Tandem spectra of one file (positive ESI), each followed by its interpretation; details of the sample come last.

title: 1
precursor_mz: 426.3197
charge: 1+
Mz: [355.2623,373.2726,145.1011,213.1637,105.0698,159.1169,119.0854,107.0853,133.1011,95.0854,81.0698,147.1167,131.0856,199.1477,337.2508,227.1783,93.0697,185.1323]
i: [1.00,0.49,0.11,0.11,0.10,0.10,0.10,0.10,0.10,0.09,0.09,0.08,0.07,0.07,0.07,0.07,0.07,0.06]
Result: Peaks explained: 373.2726 C24H37O3+, 355.2623 C24H35O2+. C24H40O5, seen as [M+NH4]+. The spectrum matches cholic acid, CC(CCC(=O)O)C1CCC2C3C(O)CC4CC(O)CCC4(C)C3CC(O)C12C (MSI level 2). Retention time: 5.6 min.

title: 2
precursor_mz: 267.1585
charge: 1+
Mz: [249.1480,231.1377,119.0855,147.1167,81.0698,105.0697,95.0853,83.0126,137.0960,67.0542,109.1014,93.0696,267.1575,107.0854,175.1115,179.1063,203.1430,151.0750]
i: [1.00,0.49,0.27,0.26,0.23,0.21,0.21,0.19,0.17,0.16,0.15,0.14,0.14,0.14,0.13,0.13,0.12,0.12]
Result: Peaks explained: 249.1480 C15H21O3+, 231.1377 C15H19O2+. Composition C15H23O4+; not identified further. Confidence 0.99. Retention time: 5.6 min.

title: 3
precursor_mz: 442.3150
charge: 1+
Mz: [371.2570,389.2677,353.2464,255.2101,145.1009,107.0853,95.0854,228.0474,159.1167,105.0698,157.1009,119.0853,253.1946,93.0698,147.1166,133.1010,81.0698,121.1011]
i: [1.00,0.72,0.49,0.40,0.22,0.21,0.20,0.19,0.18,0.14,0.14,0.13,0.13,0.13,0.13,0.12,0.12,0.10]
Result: Ion C24H44NO6+, likely [M+NH4]+ of C24H40O6; structure open. Confidence 0.96. Retention time: 5.6 min.
Possible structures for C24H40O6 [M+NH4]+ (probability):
1b,3a,7b-Trihydroxy-5b-cholanoic acid, CC12CCC3C(C(O)CC4CC(O)CC(O)C43C)C1CCC2C(O)CCCC(=O)O, p=0.05
CC(CC(O)C(=O)O)C1CC(O)C2C3C(O)CC4CC(O)CCC4(C)C3CCC12C, p=0.04
CC(C(O)CC(=O)O)C1CCC2C3C(O)CC4CC(O)CCC4(C)C3CC(O)C12C, p=0.03
other, p=0.88

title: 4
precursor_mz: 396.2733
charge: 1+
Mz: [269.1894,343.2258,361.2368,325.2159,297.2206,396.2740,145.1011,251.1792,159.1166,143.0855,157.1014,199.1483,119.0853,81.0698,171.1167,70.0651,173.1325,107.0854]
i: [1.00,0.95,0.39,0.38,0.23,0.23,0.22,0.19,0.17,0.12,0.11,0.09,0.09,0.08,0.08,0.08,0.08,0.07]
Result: Fragments: 361.2368 C22H33O4+, 343.2258 C22H31O3+, 325.2159 C22H29O2+, 269.1894 C19H25O+. Ion C22H38NO5+, likely [M+NH4]+ of C22H34O5; structure open. Confidence 0.97. Retention time: 5.6 min.
Possible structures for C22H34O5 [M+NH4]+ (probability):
CC(C(=O)O)C1CCC2C3C(O)CC4CC(=O)CCC4(C)C3CC(O)C12C (in silico), p=0.14
CC(C(=O)O)C1CCC2C3C(=O)CC4CC(O)CCC4(C)C3C(O)CC12C, p=0.12
other, p=0.74

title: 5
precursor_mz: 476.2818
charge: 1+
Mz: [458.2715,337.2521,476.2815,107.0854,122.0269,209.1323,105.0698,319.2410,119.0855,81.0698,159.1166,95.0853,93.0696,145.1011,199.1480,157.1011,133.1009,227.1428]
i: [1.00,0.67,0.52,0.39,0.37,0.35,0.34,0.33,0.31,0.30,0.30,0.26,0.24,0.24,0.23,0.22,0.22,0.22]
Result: Composition C27H42NO4S+; not identified further. Confidence 0.98. Retention time: 5.6 min.

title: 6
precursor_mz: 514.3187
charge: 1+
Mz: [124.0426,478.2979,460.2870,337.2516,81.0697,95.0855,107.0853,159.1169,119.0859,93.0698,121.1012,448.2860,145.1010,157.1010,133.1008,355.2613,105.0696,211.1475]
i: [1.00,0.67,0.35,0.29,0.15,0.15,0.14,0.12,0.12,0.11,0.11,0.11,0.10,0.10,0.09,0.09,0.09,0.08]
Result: Ion C27H48NO6S+, likely [M+H]+ of C27H47NO6S; structure open. Confidence 0.95. Retention time: 5.6 min.
Possible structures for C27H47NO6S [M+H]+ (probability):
CC(CCC(=O)NCCS(C)(=O)=O)C1CCC2C3C(O)CC4CC(O)CCC4(C)C3CC(O)C12C, p=0.45
CC(CCC(=O)NCCS(C)(=O)=O)C1CCC2C3C(O)C(O)C4CC(O)CCC4(C)C3CCC12C (in silico), p=0.04
other, p=0.51

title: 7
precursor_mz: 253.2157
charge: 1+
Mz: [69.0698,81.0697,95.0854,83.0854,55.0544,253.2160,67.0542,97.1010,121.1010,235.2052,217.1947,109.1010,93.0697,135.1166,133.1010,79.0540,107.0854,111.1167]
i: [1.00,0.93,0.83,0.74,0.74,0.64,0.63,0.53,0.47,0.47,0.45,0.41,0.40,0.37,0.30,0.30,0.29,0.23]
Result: Fragments: 95.0854 C7H11+, 83.0854 C6H11+, 81.0697 C6H9+, 69.0698 C5H9+. Composition C16H29O2+; not identified further. Confidence 1.00. Retention time: 5.6 min.

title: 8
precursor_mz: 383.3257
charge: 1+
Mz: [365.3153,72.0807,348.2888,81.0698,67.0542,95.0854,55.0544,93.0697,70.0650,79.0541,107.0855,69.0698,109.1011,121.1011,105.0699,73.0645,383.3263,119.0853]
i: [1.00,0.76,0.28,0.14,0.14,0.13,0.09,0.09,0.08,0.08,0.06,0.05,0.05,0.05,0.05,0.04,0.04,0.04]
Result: Ion C22H43N2O3+, likely [M+H]+ of C22H42N2O3; structure open. Confidence 0.99. Retention time: 5.6 min.

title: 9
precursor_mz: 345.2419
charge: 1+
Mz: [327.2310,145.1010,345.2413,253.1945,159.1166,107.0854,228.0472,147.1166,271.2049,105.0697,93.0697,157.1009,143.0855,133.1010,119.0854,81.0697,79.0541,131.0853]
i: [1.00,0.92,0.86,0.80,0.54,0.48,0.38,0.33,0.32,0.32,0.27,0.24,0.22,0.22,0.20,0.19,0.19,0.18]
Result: Fragment formulas: 327.2310 C22H31O2+, 145.1010 C11H13+. Level 3: related to the [M+H-H2O]+ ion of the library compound, CC1(C(=O)O)CCCC2(C)C1CCC13CC(CCC21)C1(CO)OC31, with +C2H4 (+28.0313 Da). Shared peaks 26, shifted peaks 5. That gives C22H33O3+. The scaffold is a hypothesis. Retention time: 5.6 min.

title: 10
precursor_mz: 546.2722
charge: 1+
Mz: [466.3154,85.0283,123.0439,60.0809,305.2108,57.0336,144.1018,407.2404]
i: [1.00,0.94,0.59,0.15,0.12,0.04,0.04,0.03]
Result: Main product ions: 466.3154 C26H44NO6+, 85.0283 C4H5O2+. Ion C26H44NO9S+, likely [M+H]+ of C26H43NO9S; structure open. Confidence 0.97. Retention time: 5.7 min.
Possible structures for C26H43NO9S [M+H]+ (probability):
C[N+](C)(C)CC(CC(=O)[O-])OC(=O)CCCCCCCCCCCCc1cc(O)cc(OS(=O)(=O)O)c1 (in silico), p=0.22
other, p=0.78

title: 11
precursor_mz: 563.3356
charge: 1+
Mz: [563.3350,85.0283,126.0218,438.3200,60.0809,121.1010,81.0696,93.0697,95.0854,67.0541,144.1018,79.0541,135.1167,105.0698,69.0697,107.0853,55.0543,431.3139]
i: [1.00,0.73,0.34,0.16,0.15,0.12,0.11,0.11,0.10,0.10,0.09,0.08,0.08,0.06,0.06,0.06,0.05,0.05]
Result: Ion C27H51N2O8S+, likely [M+H]+ of C27H50N2O8S; structure open. Confidence 0.94. Retention time: 5.7 min.
Possible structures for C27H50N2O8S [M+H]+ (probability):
C[N+](C)(C)CC(CC(=O)[O-])OC(=O)CCCCCCCC=CCCCCCCCC(=O)NCCS(=O)(=O)O (in silico), p=0.19
other, p=0.81

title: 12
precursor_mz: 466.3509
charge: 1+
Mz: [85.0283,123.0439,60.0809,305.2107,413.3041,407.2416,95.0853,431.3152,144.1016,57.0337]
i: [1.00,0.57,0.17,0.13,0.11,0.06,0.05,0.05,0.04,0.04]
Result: CAR 20:3;O, C27H47NO5, [M+H]+; acylcarnitine by its class-specific fragments. Retention time: 5.7 min.

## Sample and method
Organism or sample type: Mus musculus
MS platform: Q Exactive
Sample: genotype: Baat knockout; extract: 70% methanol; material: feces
Project: BAAT knockout mouse metabolome
Keywords: Mouse, bile acid, BAAT
